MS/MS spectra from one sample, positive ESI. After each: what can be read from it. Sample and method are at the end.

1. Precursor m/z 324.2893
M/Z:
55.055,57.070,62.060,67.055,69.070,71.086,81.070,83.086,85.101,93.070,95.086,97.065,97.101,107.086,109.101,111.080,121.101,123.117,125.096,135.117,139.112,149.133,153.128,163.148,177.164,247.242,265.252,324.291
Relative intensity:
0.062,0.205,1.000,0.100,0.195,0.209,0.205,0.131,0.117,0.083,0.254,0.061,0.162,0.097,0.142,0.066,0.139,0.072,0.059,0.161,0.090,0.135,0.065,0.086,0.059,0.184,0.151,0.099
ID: N-acylethanolamine; NAE 18:2; C20H37NO2; [M+H]+. Observed at 6.9 min.
Assigned peaks: 55.055 = C4H7+; 57.070 = C4H9+; 62.060 = C2H8NO+; 67.055 = C5H7+; 69.070 = C5H9+; 71.086 = C5H11+; 81.070 = C6H9+; 83.086 = C6H11+; 85.101 = C6H13+; 93.070 = C7H9+; 95.086 = C7H11+; 97.065 = C6H9O+; 97.101 = C7H13+; 107.086 = C8H11+; 109.101 = C8H13+; 111.080 = C7H11O+; 121.101 = C9H13+; 123.117 = C9H15+; 125.096 = C8H13O+; 135.117 = C10H15+; 139.112 = C9H15O+; 149.133 = C11H17+; 153.128 = C10H17O+; 163.148 = C12H19+; 177.164 = C13H21+; 247.242 = C18H31+ loss of C2H7NO2; 265.252 = C18H33O+ loss of C2H5NO; 324.291 = C20H38NO2+ precursor

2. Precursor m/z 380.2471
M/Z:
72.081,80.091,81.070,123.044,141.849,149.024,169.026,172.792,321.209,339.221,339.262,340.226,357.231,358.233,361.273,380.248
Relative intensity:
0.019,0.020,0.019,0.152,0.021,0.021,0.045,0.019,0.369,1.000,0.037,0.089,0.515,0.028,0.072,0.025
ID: Unknown. Observed at 6.9 min.

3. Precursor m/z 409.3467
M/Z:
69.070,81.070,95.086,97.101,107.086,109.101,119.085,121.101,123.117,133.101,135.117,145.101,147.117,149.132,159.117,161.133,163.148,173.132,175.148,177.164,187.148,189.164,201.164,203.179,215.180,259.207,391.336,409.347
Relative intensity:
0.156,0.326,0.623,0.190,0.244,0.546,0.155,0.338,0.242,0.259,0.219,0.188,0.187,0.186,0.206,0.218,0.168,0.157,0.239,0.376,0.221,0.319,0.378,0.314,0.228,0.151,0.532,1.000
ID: Composition C29H45O+; not identified further. Estimated probability 1.00. Observed at 7.0 min.
Assigned peaks: 69.070 = C5H9+; 81.070 = C6H9+; 95.086 = C7H11+; 97.101 = C7H13+; 107.086 = C8H11+; 109.101 = C8H13+; 119.085 = C9H11+; 121.101 = C9H13+; 123.117 = C9H15+; 133.101 = C10H13+; 135.117 = C10H15+; 145.101 = C11H13+; 147.117 = C11H15+; 149.132 = C11H17+; 159.117 = C12H15+; 161.133 = C12H17+; 163.148 = C12H19+; 173.132 = C13H17+; 175.148 = C13H19+; 177.164 = C13H21+; 187.148 = C14H19+; 189.164 = C14H21+; 201.164 = C15H21+; 203.179 = C15H23+; 215.180 = C16H23+; 259.207 = C18H27O+; 391.336 = C29H43+ loss of H2O; 409.347 = C29H45O+ precursor

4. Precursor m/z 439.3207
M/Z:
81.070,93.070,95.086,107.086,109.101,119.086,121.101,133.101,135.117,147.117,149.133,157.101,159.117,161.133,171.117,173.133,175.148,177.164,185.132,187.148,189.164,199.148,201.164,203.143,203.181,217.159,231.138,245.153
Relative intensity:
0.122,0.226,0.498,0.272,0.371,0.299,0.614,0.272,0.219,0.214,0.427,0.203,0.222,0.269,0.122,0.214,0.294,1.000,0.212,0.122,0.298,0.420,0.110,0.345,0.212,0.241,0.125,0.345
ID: Level 3: related to the [M+H-H2O]+ ion of 3-Hydroxy-11-ursen-28,13-olide, CC1CCC23CCC4(C)C5(C)CCC6C(C)(C)C(O)CCC6(C)C5C=CC4(OC2=O)C3C1C, with +O -CH2 (+1.9793 Da). Ion formula C29H43O3+. The scaffold is a hypothesis. Observed at 7.0 min.
Assigned peaks: 81.070 = C6H9+; 93.070 = C7H9+; 95.086 = C7H11+; 107.086 = C8H11+; 109.101 = C8H13+; 119.086 = C9H11+; 121.101 = C9H13+; 133.101 = C10H13+; 135.117 = C10H15+; 147.117 = C11H15+; 149.133 = C11H17+; 157.101 = C12H13+; 159.117 = C12H15+; 161.133 = C12H17+; 171.117 = C13H15+; 173.133 = C13H17+; 175.148 = C13H19+; 177.164 = C13H21+; 185.132 = C14H17+; 187.148 = C14H19+; 189.164 = C14H21+; 199.148 = C15H19+; 201.164 = C15H21+; 203.143 = C14H19O+; 217.159 = C15H21O+; 231.138 = C15H19O2+

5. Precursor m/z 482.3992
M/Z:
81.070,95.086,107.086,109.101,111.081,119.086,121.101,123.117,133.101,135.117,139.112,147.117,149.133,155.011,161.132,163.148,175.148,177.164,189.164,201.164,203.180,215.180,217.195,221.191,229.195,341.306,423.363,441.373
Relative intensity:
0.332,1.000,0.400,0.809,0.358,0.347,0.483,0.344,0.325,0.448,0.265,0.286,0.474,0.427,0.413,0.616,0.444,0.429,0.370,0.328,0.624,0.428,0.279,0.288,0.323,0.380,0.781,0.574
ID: Composition C32H52NO2+; not identified further. Another ion of the same compound would help confirm this. Estimated probability 0.92. Observed at 7.0 min.
Assigned peaks: 81.070 = C6H9+; 95.086 = C7H11+; 107.086 = C8H11+; 109.101 = C8H13+; 111.081 = C7H11O+; 119.086 = C9H11+; 121.101 = C9H13+; 123.117 = C9H15+; 133.101 = C10H13+; 135.117 = C10H15+; 139.112 = C9H15O+; 147.117 = C11H15+; 149.133 = C11H17+; 161.132 = C12H17+; 163.148 = C12H19+; 175.148 = C13H19+; 177.164 = C13H21+; 189.164 = C14H21+; 201.164 = C15H21+; 203.180 = C15H23+; 215.180 = C16H23+; 217.195 = C16H25+; 221.191 = C15H25O+; 229.195 = C17H25+; 341.306 = C24H39N+•; 423.363 = C30H47O+ loss of C2H5NO; 441.373 = C30H49O2+ loss of C2H3N

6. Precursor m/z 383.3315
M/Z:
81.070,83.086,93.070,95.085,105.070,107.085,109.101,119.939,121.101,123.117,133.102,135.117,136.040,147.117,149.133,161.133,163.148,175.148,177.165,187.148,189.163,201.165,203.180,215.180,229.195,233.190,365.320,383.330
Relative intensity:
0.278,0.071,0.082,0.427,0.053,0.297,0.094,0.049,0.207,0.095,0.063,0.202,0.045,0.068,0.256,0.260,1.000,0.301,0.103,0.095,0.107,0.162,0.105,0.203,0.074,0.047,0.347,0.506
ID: Composition C27H43O+; not identified further. Estimated probability 1.00. Observed at 7.0 min.
Assigned peaks: 81.070 = C6H9+; 83.086 = C6H11+; 93.070 = C7H9+; 95.085 = C7H11+; 105.070 = C8H9+; 107.085 = C8H11+; 109.101 = C8H13+; 121.101 = C9H13+; 123.117 = C9H15+; 133.102 = C10H13+; 135.117 = C10H15+; 147.117 = C11H15+; 149.133 = C11H17+; 161.133 = C12H17+; 163.148 = C12H19+; 175.148 = C13H19+; 177.165 = C13H21+; 187.148 = C14H19+; 189.163 = C14H21+; 201.165 = C15H21+; 203.180 = C15H23+; 215.180 = C16H23+; 229.195 = C17H25+; 233.190 = C16H25O+; 365.320 = C27H41+ loss of H2O; 383.330 = C27H43O+ precursor

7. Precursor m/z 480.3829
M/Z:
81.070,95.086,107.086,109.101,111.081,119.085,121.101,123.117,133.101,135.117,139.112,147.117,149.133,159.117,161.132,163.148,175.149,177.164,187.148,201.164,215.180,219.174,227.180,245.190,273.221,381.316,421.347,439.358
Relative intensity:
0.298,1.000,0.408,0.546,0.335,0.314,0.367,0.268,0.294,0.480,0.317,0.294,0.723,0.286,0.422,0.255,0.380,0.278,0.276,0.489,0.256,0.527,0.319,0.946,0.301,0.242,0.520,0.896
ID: Tentative composition C32H50NO2+. Estimated probability 0.50. Observed at 7.2 min.
Assigned peaks: 81.070 = C6H9+; 95.086 = C7H11+; 107.086 = C8H11+; 109.101 = C8H13+; 111.081 = C7H11O+; 119.085 = C9H11+; 121.101 = C9H13+; 123.117 = C9H15+; 133.101 = C10H13+; 135.117 = C10H15+; 139.112 = C9H15O+; 147.117 = C11H15+; 149.133 = C11H17+; 159.117 = C12H15+; 161.132 = C12H17+; 163.148 = C12H19+; 175.149 = C13H19+; 177.164 = C13H21+; 187.148 = C14H19+; 201.164 = C15H21+; 215.180 = C16H23+; 219.174 = C15H23O+; 227.180 = C17H23+; 245.190 = C17H25O+; 273.221 = C19H29O+; 381.316 = C27H41O+ loss of C5H9NO; 421.347 = C30H45O+ loss of C2H5NO; 439.358 = C30H47O2+ loss of C2H3N

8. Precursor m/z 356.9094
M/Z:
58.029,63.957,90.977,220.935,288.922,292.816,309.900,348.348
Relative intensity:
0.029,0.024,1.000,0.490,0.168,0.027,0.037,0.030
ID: Not annotated. Observed at 7.4 min.

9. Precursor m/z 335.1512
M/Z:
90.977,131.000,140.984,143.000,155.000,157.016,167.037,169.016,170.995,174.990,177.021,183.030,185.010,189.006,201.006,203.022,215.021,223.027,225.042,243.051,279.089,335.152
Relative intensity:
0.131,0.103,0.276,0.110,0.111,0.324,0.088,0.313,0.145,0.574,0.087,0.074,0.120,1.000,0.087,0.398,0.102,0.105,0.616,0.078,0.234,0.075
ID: No annotation. Observed at 7.5 min.

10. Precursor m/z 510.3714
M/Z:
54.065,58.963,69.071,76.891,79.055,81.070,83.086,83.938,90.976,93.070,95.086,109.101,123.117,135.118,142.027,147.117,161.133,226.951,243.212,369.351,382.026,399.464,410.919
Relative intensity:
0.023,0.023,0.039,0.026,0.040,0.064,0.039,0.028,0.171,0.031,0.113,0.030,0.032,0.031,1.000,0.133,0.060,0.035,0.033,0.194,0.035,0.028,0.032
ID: [M+H]+ of C29H52NO4P; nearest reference O=P(O)(OCCN)OC1CCC2(C)C(=CCC3C2CCC2(C)C(C(C)CCCC(C)C)CCC32)C1, or a close isomer. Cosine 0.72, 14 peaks. Observed at 7.5 min.
Assigned peaks: 69.071 = C5H9+; 79.055 = C6H7+; 81.070 = C6H9+; 83.086 = C6H11+; 93.070 = C7H9+; 95.086 = C7H11+; 109.101 = C8H13+; 123.117 = C9H15+; 135.118 = C10H15+; 142.027 = C2H9NO4P+; 147.117 = C11H15+; 161.133 = C12H17+; 243.212 = C18H27+; 369.351 = C27H45+

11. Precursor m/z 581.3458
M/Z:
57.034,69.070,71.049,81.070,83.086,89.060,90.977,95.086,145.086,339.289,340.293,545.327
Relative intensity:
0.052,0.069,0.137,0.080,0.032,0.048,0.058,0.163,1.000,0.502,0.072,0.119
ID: Likely formula C28H53O10P ([M+H]+, ion C28H54O10P+). Likely class: Glycerophospholipids. Estimated probability 0.96. Observed at 7.5 min.
Assigned peaks: 57.034 = C3H5O+; 69.070 = C5H9+; 71.049 = C4H7O+; 81.070 = C6H9+; 89.060 = C4H9O2+; 95.086 = C7H11+; 145.086 = C7H13O3+; 339.289 = C21H39O3+

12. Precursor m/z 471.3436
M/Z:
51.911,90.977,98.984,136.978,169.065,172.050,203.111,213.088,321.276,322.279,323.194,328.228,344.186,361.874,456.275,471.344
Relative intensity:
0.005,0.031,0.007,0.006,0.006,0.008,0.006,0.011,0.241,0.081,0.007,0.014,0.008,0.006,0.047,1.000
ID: Unknown. Observed at 7.5 min.

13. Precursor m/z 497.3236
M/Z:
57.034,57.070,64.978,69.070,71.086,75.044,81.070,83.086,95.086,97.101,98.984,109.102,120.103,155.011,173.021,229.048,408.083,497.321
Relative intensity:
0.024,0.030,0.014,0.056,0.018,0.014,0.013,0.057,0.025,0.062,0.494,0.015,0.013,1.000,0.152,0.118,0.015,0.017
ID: [M+H]+ of LPG O-18:1, C24H49O8P. Estimated probability 0.95. Observed at 7.5 min.
Assigned peaks: 69.070 = C5H9+; 83.086 = C6H11+; 97.101 = C7H13+; 98.984 = H4O4P+; 155.011 = C3H8O5P+; 173.021 = C3H10O6P+; 229.048 = C6H14O7P+; 497.321 = C24H50O8P+ precursor

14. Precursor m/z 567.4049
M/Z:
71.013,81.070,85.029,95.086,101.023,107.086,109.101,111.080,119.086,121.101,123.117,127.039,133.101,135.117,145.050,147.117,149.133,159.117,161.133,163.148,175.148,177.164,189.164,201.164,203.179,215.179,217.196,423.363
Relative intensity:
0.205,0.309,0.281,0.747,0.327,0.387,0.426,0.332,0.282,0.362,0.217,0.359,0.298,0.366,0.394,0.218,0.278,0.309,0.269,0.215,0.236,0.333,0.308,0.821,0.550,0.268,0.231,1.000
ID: Composition C36H55O5+; not identified further. Estimated probability 0.97. Observed at 7.5 min.
Assigned peaks: 71.013 = C3H3O2+; 81.070 = C6H9+; 85.029 = C4H5O2+; 95.086 = C7H11+; 101.023 = C4H5O3+; 107.086 = C8H11+; 109.101 = C8H13+; 111.080 = C7H11O+; 119.086 = C9H11+; 121.101 = C9H13+; 123.117 = C9H15+; 127.039 = C6H7O3+; 133.101 = C10H13+; 135.117 = C10H15+; 145.050 = C6H9O4+; 147.117 = C11H15+; 149.133 = C11H17+; 159.117 = C12H15+; 161.133 = C12H17+; 163.148 = C12H19+; 175.148 = C13H19+; 177.164 = C13H21+; 189.164 = C14H21+; 201.164 = C15H21+; 203.179 = C15H23+; 215.179 = C16H23+; 217.196 = C16H25+; 423.363 = C30H47O+

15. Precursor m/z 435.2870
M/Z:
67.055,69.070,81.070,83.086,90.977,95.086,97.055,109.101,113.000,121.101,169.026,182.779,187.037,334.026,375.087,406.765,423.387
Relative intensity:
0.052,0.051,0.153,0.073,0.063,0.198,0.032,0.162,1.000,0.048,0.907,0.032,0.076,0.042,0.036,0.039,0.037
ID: Likely formula C22H43O6P ([M+H]+, ion C22H44O6P+). Estimated probability 0.97. Observed at 7.6 min.
Assigned peaks: 67.055 = C5H7+; 69.070 = C5H9+; 81.070 = C6H9+; 83.086 = C6H11+; 95.086 = C7H11+; 109.101 = C8H13+; 113.000 = CH6O4P+; 121.101 = C9H13+; 169.026 = C4H10O5P+; 187.037 = C4H12O6P+
Ranked candidates for C22H43O6P [M+H]+: 0.15 CCCCCCCCC=CCCCCCCC=COCC(O)COP(=O)(O)OC (in silico); 0.85 something else

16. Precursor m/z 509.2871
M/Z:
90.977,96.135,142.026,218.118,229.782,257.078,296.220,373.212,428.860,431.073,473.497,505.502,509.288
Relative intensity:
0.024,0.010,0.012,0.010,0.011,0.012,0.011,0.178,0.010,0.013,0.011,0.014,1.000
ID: Composition C29H42NaO6+; not identified further. Another ion of the same compound would help confirm this. Estimated probability 0.98. Observed at 7.7 min.
Assigned peaks: 257.078 = C13H14NaO4+; 373.212 = C24H30NaO2+; 509.288 = C29H42NaO6+ precursor

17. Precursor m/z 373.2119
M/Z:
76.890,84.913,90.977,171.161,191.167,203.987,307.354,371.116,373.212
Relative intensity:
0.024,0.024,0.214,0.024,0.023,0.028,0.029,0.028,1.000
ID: No annotation. Observed at 7.7 min.

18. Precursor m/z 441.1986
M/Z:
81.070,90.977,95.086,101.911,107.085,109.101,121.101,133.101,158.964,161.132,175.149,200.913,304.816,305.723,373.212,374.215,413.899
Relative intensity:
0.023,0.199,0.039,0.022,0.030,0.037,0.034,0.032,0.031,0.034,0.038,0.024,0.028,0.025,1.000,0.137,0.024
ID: Unassigned. Observed at 7.7 min.

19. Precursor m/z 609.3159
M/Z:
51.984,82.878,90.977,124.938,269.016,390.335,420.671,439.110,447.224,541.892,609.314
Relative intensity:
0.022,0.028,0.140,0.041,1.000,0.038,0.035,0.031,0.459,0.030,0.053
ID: No annotation. Observed at 7.8 min.

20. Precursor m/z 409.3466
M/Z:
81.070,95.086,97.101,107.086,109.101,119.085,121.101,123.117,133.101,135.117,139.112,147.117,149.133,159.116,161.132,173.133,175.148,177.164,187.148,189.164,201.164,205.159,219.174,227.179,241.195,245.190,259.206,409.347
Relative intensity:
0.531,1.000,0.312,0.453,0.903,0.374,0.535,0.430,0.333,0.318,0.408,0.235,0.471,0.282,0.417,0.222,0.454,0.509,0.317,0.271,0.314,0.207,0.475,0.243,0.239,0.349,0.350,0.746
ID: Composition C29H45O+; not identified further. Estimated probability 1.00. Observed at 8.0 min.
Assigned peaks: 81.070 = C6H9+; 95.086 = C7H11+; 97.101 = C7H13+; 107.086 = C8H11+; 109.101 = C8H13+; 119.085 = C9H11+; 121.101 = C9H13+; 123.117 = C9H15+; 133.101 = C10H13+; 135.117 = C10H15+; 139.112 = C9H15O+; 147.117 = C11H15+; 149.133 = C11H17+; 159.116 = C12H15+; 161.132 = C12H17+; 173.133 = C13H17+; 175.148 = C13H19+; 177.164 = C13H21+; 187.148 = C14H19+; 189.164 = C14H21+; 201.164 = C15H21+; 205.159 = C14H21O+; 219.174 = C15H23O+; 227.179 = C17H23+; 241.195 = C18H25+; 245.190 = C17H25O+; 259.206 = C18H27O+; 409.347 = C29H45O+ precursor

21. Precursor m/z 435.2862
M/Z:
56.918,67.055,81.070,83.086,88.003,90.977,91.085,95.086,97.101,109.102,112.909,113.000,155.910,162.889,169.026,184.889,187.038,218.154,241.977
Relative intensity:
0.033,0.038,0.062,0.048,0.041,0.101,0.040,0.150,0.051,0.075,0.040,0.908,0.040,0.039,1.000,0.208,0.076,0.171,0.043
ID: Likely formula C22H43O6P ([M+H]+, ion C22H44O6P+). Estimated probability 0.95. Observed at 8.1 min.
Assigned peaks: 81.070 = C6H9+; 83.086 = C6H11+; 95.086 = C7H11+; 97.101 = C7H13+; 109.102 = C8H13+; 113.000 = CH6O4P+; 169.026 = C4H10O5P+
Ranked candidates for C22H43O6P [M+H]+: 0.15 CCCCCCCCC=CCCCCCCC=COCC(O)COP(=O)(O)OC (in silico); 0.85 something else
